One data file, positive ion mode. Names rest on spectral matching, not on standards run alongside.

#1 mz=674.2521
High, above 20% of base peak | 171.0652 [C8H11O4+],85.0285 [C4H5O2+],139.0389 [C7H7O3+]
Mid, 5-20% | 145.0496 [C6H9O4+],127.0389 [C6H7O3+],97.0284 [C5H5O2+],172.0687
Low, below 5% | 163.0602 [C6H11O5+],297.0963 [C14H17O7+]
-> Likely formula C26H40O19 ([M+NH4]+, ion C26H44NO19+). Confidence 1.00. It comes off at 29 s.

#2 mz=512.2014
High, above 20% of base peak | 171.0652 [C8H11O4+],139.0390 [C7H7O3+]
Mid, 5-20% | 85.0286 [C4H5O2+],145.0496 [C6H9O4+],172.0686,127.0388 [C6H7O3+],153.0179 [C7H5O4+],171.0302
Low, below 5% | 97.0286 [C5H5O2+],111.0438 [C6H7O2+],447.3442,70.0654,191.0486
-> Likely formula C20H30O14 ([M+NH4]+, ion C20H34NO14+). Likely class: Organooxygen compounds. Confidence 0.98. It comes off at 30 s.

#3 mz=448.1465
High, above 20% of base peak | 286.0918 [C12H16NO7+],124.0394 [C6H6NO2+],127.0391 [C6H7O3+],106.0288 [C6H4NO+],85.0286 [C4H5O2+],268.0808 [C12H14NO6+],250.0714 [C12H12NO5+]
Mid, 5-20% | 109.0285 [C6H5O2+],86.0967 [C5H12N+],97.0282 [C5H5O2+],287.0950,69.0339 [C4H5O+],99.0442 [C5H7O2+],81.0338 [C5H5O+],70.0655 [C4H8N+],72.0811 [C4H10N+],84.0809 [C5H10N+],448.1469 [C18H26NO12+ (precursor)],145.0494 [C6H9O4+],84.0446 [C4H6NO+],98.0601 [C5H8NO+],130.0497 [C5H8NO3+]
Low, below 5% | 269.0844
-> Likely formula C18H25NO12 ([M+H]+, ion C18H26NO12+). Confidence 0.97. It comes off at 30 s.
Chance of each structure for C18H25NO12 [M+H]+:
- O=C(OCC1OC(OC2(CO)OC(CO)C(O)C2O)C(O)C(O)C1O)c1cccnc1 (in silico) 0.16
- O=C(OCC1OC(OC2OC(CO)C(O)C(O)C2O)C(O)C(O)C1O)c1cccnc1 (in silico) 0.05
- not listed 0.79

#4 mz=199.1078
High, above 20% of base peak | 199.1077 [C9H15N2O3+ (precursor)],163.0867 [C9H11N2O+ loss of 2 H2O],181.0972 [C9H13N2O2+ loss of H2O],100.0757 [C5H10NO+ loss of C4H5NO2],121.0760 [C7H9N2+ loss of C2H6O3],135.0917 [C8H11N2+ loss of CH2O2 + H2O],153.1022 [C8H13N2O+ loss of CH2O2]
Mid, 5-20% | 125.0710 [C6H9N2O+ loss of C3H6O2],70.0655 [C4H8N+],121.0284 [C7H5O2+ loss of C2H10N2O],164.0904,109.0760 [C6H9N2+ loss of C3H6O3],81.0337 [C5H5O+],133.0760 [C8H9N2+ loss of CH6O3],137.0708 [C7H9N2O+ loss of C2H6O2],182.1005,151.0867 [C8H11N2O+ loss of CH4O2],61.0289 [C2H5O2+],74.0967 [C4H12N+],145.0761 [C9H9N2+ loss of 3 H2O],128.9508
Low, below 5% | 182.0813 [C9H12NO3+ loss of NH3],136.0950,84.0809,122.0790,85.0285
-> Likely formula C9H14N2O3 ([M+H]+, ion C9H15N2O3+). Likely class: Diazines. Confidence 0.96. It comes off at 30 s.
Chance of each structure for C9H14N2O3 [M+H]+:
- 2-Methyl-3-(2',3',4'-trihydroxybutyl)pyrazine, Cc1nccnc1CC(O)C(O)CO 0.26
- 4-(6-methylpyrazin-2-yl)butane-1,2,3-triol, Cc1cncc(CC(O)C(O)CO)n1 0.22
- not listed 0.52

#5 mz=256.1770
High, above 20% of base peak | 256.1770 [C11H22N5O2+ (precursor)],197.1284 [C10H17N2O2+ loss of CH5N3],169.1335 [C9H17N2O+ loss of C2H5N3O]
Mid, 5-20% | 239.1505 [C11H19N4O2+ loss of NH3],70.0655 [C4H8N+],198.1322,110.0965 [C7H12N+],72.0810 [C4H10N+],98.0601 [C5H8NO+],239.1018,211.0603
Low, below 5% | 60.0561,84.0808 [C5H10N+],127.0391,86.0966 [C5H12N+],192.0654,196.1443 [C10H18N3O+ loss of CH4N2O],84.0445 [C4H6NO+],100.0756 [C5H10NO+],149.0714 [C8H9N2O+],136.0761 [C8H10NO+],81.0338 [C5H5O+],120.0809 [C8H10N+],170.1373,130.0499,60.0813,240.0508,158.0817
-> Likely formula C11H21N5O2 ([M+H]+, ion C11H22N5O2+). Confidence 0.94. It comes off at 31 s.
Chance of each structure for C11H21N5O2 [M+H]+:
- CC(C)C1NC(=O)C(CCCNC(=N)N)NC1=O (in silico) 0.18
- not listed 0.82

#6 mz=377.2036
High, above 20% of base peak | 171.0765 [C7H11N2O3+],151.0390 [C8H7O3+],189.1233 [C8H17N2O3+],242.1135 [C10H16N3O4+],116.0706 [C5H10NO2+],118.0863 [C5H12NO2+],143.0815 [C6H11N2O2+],189.0871 [C7H13N2O4+],161.0921 [C6H13N2O3+]
Mid, 5-20% | 72.0810 [C4H10N+],122.0271,143.1181 [C7H15N2O+],127.0389 [C6H7O3+],60.0448 [C2H6NO+],136.0618,84.0446 [C4H6NO+],98.0601 [C5H8NO+],86.0965 [C5H12N+],172.0796,145.0972 [C6H13N2O2+],197.0922 [C9H13N2O3+],173.0925 [C7H13N2O3+],359.1917 [C15H27N4O6+ loss of H2O],130.0495 [C5H8NO3+],155.0813 [C7H11N2O2+],251.0697,260.1248 [C10H18N3O5+],243.1154
-> Likely formula C15H28N4O7 ([M+H]+, ion C15H29N4O7+). Confidence 0.94. It comes off at 31 s.
Chance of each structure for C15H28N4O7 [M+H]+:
- CC(NC(=O)C(NC(=O)C(N)CO)C(C)O)C(=O)NC(C(=O)O)C(C)C (in silico) 0.17
- not listed 0.83

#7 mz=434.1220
High, above 20% of base peak | 179.0486,162.0220 [C5H8NO3S+],127.0390 [C6H7O3+],76.0218 [C2H6NS+],233.0592
Mid, 5-20% | 308.0903 [C10H18N3O6S+],144.0116 [C5H6NO2S+],116.0166 [C4H6NOS+],130.0500 [C5H8NO3+],84.0444 [C4H6NO+],86.0965 [C5H12N+]
Low, below 5% | 180.0511,120.0809,70.0655,170.0267,309.0926,163.0250,111.0441,187.0534,245.0591,142.0320,128.0423,359.0905
-> Likely formula C16H23N3O9S ([M+H]+, ion C16H24N3O9S+). Likely class: Carboxylic acids and derivatives. Confidence 0.96. It comes off at 31 s.

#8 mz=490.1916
High, above 20% of base peak | 310.1280 [C15H20NO6+],292.1176 [C15H18NO5+],166.0864 [C9H12NO2+],120.0809 [C8H10N+],264.1226 [C14H18NO4+],311.1310
Mid, 5-20% | 244.0970 [C14H14NO3+],132.0809 [C9H10N+],85.0286 [C4H5O2+],472.1811 [C21H30NO11+ loss of H2O],97.0286 [C5H5O2+],178.0861 [C10H12NO2+],177.0547 [C10H9O3+],127.0391 [C6H7O3+],91.0391 [C3H7O3+],293.1210,61.0289 [C2H5O2+],311.0756 [C14H15O8+],69.0338 [C4H5O+],246.1122 [C14H16NO3+]
Low, below 5% | 198.0911 [C13H12NO+],473.1846,73.0287 [C3H5O2+],145.0493 [C6H9O4+],167.0897,265.1251,147.0764,121.0842
-> The ion is C21H32NO12+. Confidence 1.00. It comes off at 32 s.

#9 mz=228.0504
High, above 20% of base peak | 139.0390 [C7H7O3+ loss of C2H3NO3],228.0504 [C9H10NO6+ (precursor)],84.0445 [C4H6NO+],116.0706,154.0499 [C7H8NO3+ loss of C2H2O3],182.0448 [C8H8NO4+ loss of CH2O2],70.0655,138.0550 [C7H8NO2+ loss of C2H2O4],200.0553 [C8H10NO5+ loss of CO]
Mid, 5-20% | 209.0922,181.0971,168.0292 [C7H6NO4+ loss of C2H4O2],111.0441 [C6H7O2+],186.0396 [C7H8NO5+ loss of C2H2O],74.0239 [C2H4NO2+],156.0655 [C7H10NO3+ loss of C2O3],110.0601 [C6H8NO+],114.0550 [C5H8NO2+],140.0423,96.0444 [C5H6NO+],124.0393 [C6H6NO2+],142.0499 [C6H8NO3+ loss of C3H2O3],183.1130
Low, below 5% | 127.0389 [C6H7O3+],155.0533,68.0498 [C4H6N+],97.0284 [C5H5O2+],126.0550 [C6H8NO2+]
-> Best ion formula, uncertain: C9H10NO6+. Confidence 0.76. It comes off at 33 s.

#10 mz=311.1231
High, above 20% of base peak | 165.0547 [C9H9O3+],136.0757 [C8H10NO+ tyrosine immonium],182.0812 [C9H12NO3+],84.0445 [C4H6NO+]
Mid, 5-20% | 123.0440 [C7H7O2+],130.0499 [C5H8NO3+],147.0440 [C9H7O2+],202.0862 [C12H12NO2+],119.0492 [C8H7O+],166.0581,248.0916 [C13H14NO4+ loss of CH5NO2],311.1229 [C14H19N2O6+ (precursor)],294.0965 [C14H16NO6+ loss of NH3],183.0847,137.0792
-> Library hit: Glutamyltyrosine; C14H18N2O6; [M+H]+; NC(CCC(O)=NC(Cc1ccc(O)cc1)C(=O)O)C(=O)O. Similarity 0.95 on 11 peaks. It comes off at 34 s.

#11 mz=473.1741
High, above 20% of base peak | 208.0607 [C10H10NO4+],97.0284 [C5H5O2+],389.1342 [C19H21N2O7+ loss of CH8O4],165.0547 [C9H9O3+],182.0812 [C9H12NO3+],130.0501 [C5H8NO3+],127.0390 [C6H7O3+],294.0964 [C14H16NO6+],85.0285 [C4H5O2+],136.0757 [C8H10NO+],437.1555 [C20H25N2O9+ loss of 2 H2O],81.0337 [C5H5O+],248.0921 [C13H14NO4+],113.0234 [C5H5O3+],109.0285 [C6H5O2+],129.1022 [C6H13N2O+]
Mid, 5-20% | 176.0708 [C10H10NO2+],238.0711 [C11H12NO5+],256.0818 [C11H14NO6+],202.0859 [C12H12NO2+],192.0655 [C10H10NO3+],84.0446 [C4H6NO+],145.0495 [C6H9O4+],162.0549 [C9H8NO2+],194.0810 [C10H12NO3+],226.0705 [C10H12NO5+],70.0654 [C4H8N+],209.0644
-> Likely formula C20H28N2O11 ([M+H]+, ion C20H29N2O11+). Confidence 0.97. It comes off at 34 s.
Chance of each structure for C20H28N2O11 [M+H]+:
- O=C(CCC(NCC(=O)C(O)C(O)C(O)CO)C(=O)O)NC(Cc1ccc(O)cc1)C(=O)O (in silico) 0.12
- not listed 0.88

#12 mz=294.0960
High, above 20% of base peak | 120.0808 [C8H10N+],294.0953 [C14H16NO6+ (precursor)],248.0914 [C13H14NO4+ loss of CH2O2],165.0547 [C9H9O3+],130.0499 [C5H8NO3+],123.0441 [C7H7O2+],114.0663,84.0810 [C5H10N+],136.0758 [C8H10NO+],147.0441 [C9H7O2+]
Mid, 5-20% | 119.0492 [C8H7O+],251.1022,86.0966,202.0867 [C12H12NO2+ loss of C2H4O4],70.0654 [C4H8N+],112.0507,247.1071,84.0446 [C4H6NO+],148.0604 [C5H10NO4+],72.0811 [C4H10N+],129.1021,136.0619,249.0940,97.0281 [C5H5O2+],81.0336 [C5H5O+],276.0837,271.0601,107.0486 [C7H7O+]
-> Best ion formula, uncertain: C14H16NO6+. Confidence 0.64. Co-elutes with scan 11, which gives this ion as a fragment: possibly formed in the source. It comes off at 34 s.

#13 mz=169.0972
High, above 20% of base peak | 169.0972 [C8H13N2O2+ (precursor)],70.0655 [C4H8N+ loss of C4H5NO2],120.0808,122.0877
Mid, 5-20% | 151.0865 [C8H11N2O+ loss of H2O],98.0601 [C5H8NO+ loss of C3H5NO],111.0441 [C6H7O2+ loss of C2H6N2],121.0842,152.0706 [C8H10NO2+ loss of NH3],125.0597 [C7H9O2+ loss of CH4N2],140.0342
Low, below 5% | 124.0757 [C7H10NO+ loss of CH3NO],141.0547,72.0447 [C3H6NO+ loss of C5H7NO],124.0396 [C6H6NO2+ loss of C2H7N],141.1022 [C7H13N2O+ loss of CO],127.0728,109.0760 [C6H9N2+ loss of C2H4O2],121.0760 [C7H9N2+ loss of CH4O2],84.9599,116.9661,151.0394,56.9653,109.0284 [C6H5O2+ loss of C2H8N2],65.0389 [C5H5+],139.9820,123.0440 [C7H7O2+ loss of CH6N2],152.0339
-> Likely formula C8H12N2O2 ([M+H]+, ion C8H13N2O2+). Confidence 0.92. It comes off at 34 s.
Chance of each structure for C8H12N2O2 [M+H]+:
- Cyclo(-Ala-Pro), CC1N=C(O)C2CCCN2C1=O 0.48
- not listed 0.52

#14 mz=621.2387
High, above 20% of base peak | 182.0813 [C9H12NO3+],311.1230 [C14H19N2O6+],165.0547 [C9H9O3+],136.0758 [C8H10NO+]
Mid, 5-20% | 312.1259,84.0444 [C4H6NO+],294.0962 [C14H16NO6+],130.0498 [C5H8NO3+],183.0847,202.0865 [C12H12NO2+],147.0442 [C9H7O2+],123.0439 [C7H7O2+],248.0912 [C13H14NO4+]
Low, below 5% | 166.0579,119.0488
-> The ion is C28H37N4O12+. Confidence 1.00. It comes off at 36 s.

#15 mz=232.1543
High, above 20% of base peak | 85.0285 [C4H5O2+],232.1544 [C11H22NO4+ (precursor)]
Mid, 5-20% | 74.0603,173.0809 [C8H13O4+ loss of C3H9N],60.0813 [C3H10N+],132.1020
Low, below 5% | 86.0966,86.0318,187.1440,186.0220
-> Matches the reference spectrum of CAR 4:0: C11H21NO4, ion [M+H]+. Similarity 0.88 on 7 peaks. It comes off at 37 s.

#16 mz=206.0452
High, above 20% of base peak | 108.0444 [C6H6NO+ loss of C4H2O3],178.0499 [C9H8NO3+ loss of CO]
Mid, 5-20% | 80.0496,81.0337 [C5H5O+],160.0394 [C9H6NO2+ loss of CH2O2],151.0393 [C8H7O3+ loss of C2HNO],188.0708,109.0478,206.0451 [C10H8NO4+ (precursor)]
-> The ion is C10H8NO4+. Confidence 0.99. It comes off at 39 s.

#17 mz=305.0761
High, above 20% of base peak | 172.0394 [C10H6NO2+],305.0766 [C14H13N2O6+ (precursor)],190.0497 [C10H8NO3+],136.0619,144.0445 [C9H6NO+]
Mid, 5-20% | 215.0811 [C12H11N2O2+ loss of C2H2O4],86.0966,174.9690,199.0503 [C11H7N2O2+],116.0494 [C8H6N+],173.0428,187.0867 [C11H11N2O+],189.0659 [C10H9N2O2+],72.0811,110.0713,241.0610 [C13H9N2O3+ loss of CH2O2 + H2O],287.0662 [C14H11N2O5+ loss of H2O],84.0810,132.1020,70.0655 [C4H8N+]
Low, below 5% | 216.1102,155.9742,60.0449,129.1024,70.0291,159.0923,201.1231,132.9582
-> Likely formula C14H12N2O6 ([M+H]+, ion C14H13N2O6+). Confidence 0.96. It comes off at 40 s.

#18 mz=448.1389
High, above 20% of base peak | 193.0641,158.0273 [C6H8NO2S+],176.0377 [C6H10NO3S+],127.0391 [C6H7O3+]
Mid, 5-20% | 233.0587,76.0216 [C2H6NS+],90.0551 [C3H8NO2+],86.0965 [C5H12N+],175.0535,322.1065 [C11H20N3O6S+],84.0444 [C4H6NO+]
Low, below 5% | 72.0810 [C4H10N+],194.0675,130.0497,143.1181
-> Likely formula C17H25N3O9S ([M+H]+, ion C17H26N3O9S+). Confidence 0.91. It comes off at 41 s.

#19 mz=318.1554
High, above 20% of base peak | 86.0965,85.0285 [C4H5O2+],121.0648 [C8H9O+]
Mid, 5-20% | 201.1226,145.0495 [C6H9O4+],189.1231,127.0389 [C6H7O3+],97.0281 [C5H5O2+],75.0556,169.0611,70.0654,84.0808,201.0322
Low, below 5% | 84.0445,72.0810,274.0852,130.0499,109.0289 [C6H5O2+],87.0999,156.1019 [C8H14NO2+],180.0864,257.0932,116.0709,91.0392,129.1028,243.1352,139.0398,157.0434
-> The ion is C14H24NO7+. Confidence 1.00. It comes off at 41 s.

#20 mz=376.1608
High, above 20% of base peak | 179.0704 [C10H11O3+],147.0441 [C9H7O2+],167.0703 [C9H11O3+],85.0285 [C4H5O2+],148.0476,119.0492 [C8H7O+],86.0966
Mid, 5-20% | 180.0737,137.0596 [C8H9O2+],72.0812,149.0602 [C9H9O2+],135.0440 [C8H7O2+],201.1232,145.0496 [C6H9O4+],127.0390 [C6H7O3+],97.0283 [C5H5O2+]
Low, below 5% | 129.1025,70.0655,107.0490,84.0446,151.0750
-> The ion is C16H26NO9+. Confidence 0.95. It comes off at 42 s.

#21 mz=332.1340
High, above 20% of base peak | 85.0286 [C4H5O2+],145.0497 [C6H9O4+],127.0391 [C6H7O3+],86.0966,107.0493 [C7H7O+],84.0809,97.0285 [C5H5O2+],332.1353 [C14H22NO8+ (precursor)],153.0551 [C8H9O3+]
Mid, 5-20% | 121.0283 [C7H5O2+],180.0863 [C6H14NO5+],129.1020,72.0810,69.0339 [C4H5O+],287.1113 [C13H19O7+ loss of CH3NO],169.0494 [C8H9O4+],159.0917,109.0286 [C6H5O2+],91.0391 [C3H7O3+],99.0442 [C5H7O2+],185.1646,170.0817 [C8H12NO3+],171.0649 [C8H11O4+],61.0289 [C2H5O2+],219.0645 [C12H11O4+],215.1399,130.0653
Low, below 5% | 163.0603 [C6H11O5+]
-> The ion is C14H22NO8+. Confidence 1.00. It comes off at 42 s.

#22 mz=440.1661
High, above 20% of base peak | 165.0548 [C9H9O3+],182.0813 [C9H12NO3+],136.0759 [C8H10NO+],130.0496 [C5H8NO3+],84.0445 [C4H6NO+],311.1232 [C14H19N2O6+]
Mid, 5-20% | 140.0680,70.0654 [C4H8N+],202.0866 [C12H12NO2+],440.1686 [C19H26N3O9+ (precursor)],81.0337 [C5H5O+],147.0440 [C9H7O2+],248.0906 [C13H14NO4+],102.0551 [C4H8NO2+],119.0495 [C8H7O+],183.0845,123.0440 [C7H7O2+],372.6844,110.0708 [C5H8N3+],165.8410
-> Likely formula C19H25N3O9 ([M+H]+, ion C19H26N3O9+). Confidence 0.98. It comes off at 46 s.
Chance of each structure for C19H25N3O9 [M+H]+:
- NC(CCC(=O)NC(CCC(=O)NC(Cc1ccc(O)cc1)C(=O)O)C(=O)O)C(=O)O (in silico) 0.15
- NC(CCC(=O)NC(CCC(=O)O)C(=O)NC(Cc1ccc(O)cc1)C(=O)O)C(=O)O (in silico) 0.03
- not listed 0.82

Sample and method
Organism: Mus musculus
Mass spectrometer: Q Exactive
Preparation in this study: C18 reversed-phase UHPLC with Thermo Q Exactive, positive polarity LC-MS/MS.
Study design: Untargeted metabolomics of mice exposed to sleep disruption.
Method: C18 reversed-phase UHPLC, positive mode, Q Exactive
Treatment: sleep disruption (group not specified)
Strain: C57BL/6N
Data set: ONR MouseStudy
Repository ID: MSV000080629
